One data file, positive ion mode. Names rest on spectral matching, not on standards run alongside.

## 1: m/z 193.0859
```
193.0856, 64 = precursor
178.0262, 9
176.0784, 5
175.0751, 71 = C11H11O2+ (loss of H2O)
165.0909, 9 = C10H13O2+ (loss of CO)
165.0544, 7 = C9H9O3+ (loss of C2H4)
162.0632, 6
161.0595, 100 = C10H9O2+ (loss of CH4O)
147.0802, 38 = C10H11O+ (loss of CH2O2)
133.0647, 82 = C9H9O+ (loss of C2H4O2)
133.0283, 27 = C8H5O2+ (loss of C3H8O)
115.0541, 10 = C9H7+ (loss of C2H6O3)
111.9681, 7
105.0698, 44 = C8H9+ (loss of C3H4O3)
```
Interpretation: Composition C11H13O3+; not identified further. (p = 1.00). Eluted at 624 s.

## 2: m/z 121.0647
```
121.0648, 82 = precursor
105.0700, 22
103.9555, 7
103.0542, 11 = C8H7+ (loss of H2O)
95.0493, 11 = C6H7O+ (loss of C2H2)
94.0729, 5
93.0698, 100 = C7H9+ (loss of CO)
92.0576, 6
91.0543, 31 = C7H7+ (loss of CH2O)
79.0540, 22 = C6H7+ (loss of C2H2O)
77.0384, 21 = C6H5+ (loss of C2H4O)
```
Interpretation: Composition C8H9O+; not identified further. Likely class: Benzene and substituted derivatives. (p = 1.00). Eluted at 630 s.

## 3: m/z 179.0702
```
179.0700, 56 = precursor
162.0623, 6
161.0594, 57 = C10H9O2+ (loss of H2O)
148.0470, 7
147.0438, 100 = C9H7O2+ coumaroyl acylium
133.0645, 20 = C9H9O+ (loss of CH2O2)
119.0490, 21 = C8H7O+ (loss of C2H4O2)
105.0698, 12 = C8H9+ (loss of C2H2O3)
91.0541, 5 = C7H7+ benzyl/tropylium
55.0181, 7 = C3H3O+
```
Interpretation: Level 2: Coniferyl aldehyde | C10H10O3 | [M+H]+ | COc1cc(C=CC=O)ccc1O. Belongs to Phenols. Eluted at 629 s.

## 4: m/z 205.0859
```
205.0860, 60 = precursor
187.0757, 32 = C12H11O2+ (loss of H2O)
163.0754, 7 = C10H11O2+ (loss of C2H2O)
161.0964, 46 = C11H13O+ (loss of CO2)
159.0804, 9 = C11H11O+ (loss of CH2O2)
149.0234, 100 = C8H5O3+ (loss of C4H8)
145.0649, 8 = C10H9O+ (loss of C2H4O2)
133.0646, 10 = C9H9O+ (loss of C3H4O2)
119.0492, 17 = C8H7O+ (loss of C4H6O2)
113.9636, 36
107.0493, 6 = C7H7O+ (loss of C5H6O2)
95.0848, 6
91.0544, 6 = C7H7+
87.0438, 6 = C4H7O2+
```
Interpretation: Composition C12H13O3+; not identified further. (p = 1.00). Eluted at 626 s.
Possible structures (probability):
  0.20 2-prop-1-en-2-yl-2,3-dihydro-1-benzofuran-5-carboxylic acid, C=C(C)C1Cc2cc(C(=O)O)ccc2O1 as [M+H]+
  0.07 2,2-Dimethyl-2H-chromene-6-carboxylic acid, CC1(C)C=Cc2cc(C(=O)O)ccc2O1 as [M+H]+
  0.04 5-Hydroxy-3-butylidene-phthalide, CCCC=C1OC(=O)c2ccc(O)cc21 as [M+H]+
  0.03 C=C(C)CC(O)c1cc(C(=O)O)ccc1O as [M+H-H2O]+
  0.66 something else

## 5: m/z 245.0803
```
245.0805, 11 = precursor
205.0857, 100
187.0750, 11 = C12H11O2+ (loss of C2H2O2)
167.0339, 6 = C8H7O4+ (loss of C6H6)
161.0957, 21 = C11H13O+ (loss of C3O3)
133.0649, 11 = C9H9O+
119.0490, 9 = C8H7O+
105.0334, 28 = C7H5O+
91.0541, 6 = C7H7+
```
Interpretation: C14H13O4+; most likely C14H12O4 as [M+H]+. No structure assigned. (p = 0.80). Eluted at 621 s.

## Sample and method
Listed for the study as a whole: Bacteria, Fungi
Mass spectrometer: Q Exactive Plus
Sample metadata: material: wood shavings extract; method: reverse phase LC-MS/MS, Q Exactive Plus
Title: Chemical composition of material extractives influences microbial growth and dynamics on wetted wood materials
